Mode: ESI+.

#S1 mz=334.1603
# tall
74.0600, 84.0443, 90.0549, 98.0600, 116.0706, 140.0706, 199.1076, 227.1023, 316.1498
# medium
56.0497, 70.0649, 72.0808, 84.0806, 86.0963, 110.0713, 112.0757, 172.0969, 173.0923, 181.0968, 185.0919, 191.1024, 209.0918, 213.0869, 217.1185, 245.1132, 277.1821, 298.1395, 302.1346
Assigned ions: 316.1498 C13H22N3O6+, 227.1023 C10H15N2O4+, 199.1076 C9H15N2O3+, 140.0706 C7H10NO2+, 98.0600 C5H8NO+, 84.0443 C4H6NO+. C13H24N3O7+; most likely C13H23N3O7 as [M+H]+. No structure assigned. Estimated probability 0.99. Eluted at 64 s.

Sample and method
Species: Mus musculus
MS platform: Q Exactive
Material: feces
Extract: 70% methanol
Genotype: Baat knockout
Study: BAAT knockout mouse metabolome
Keywords: Mouse, bile acid, BAAT
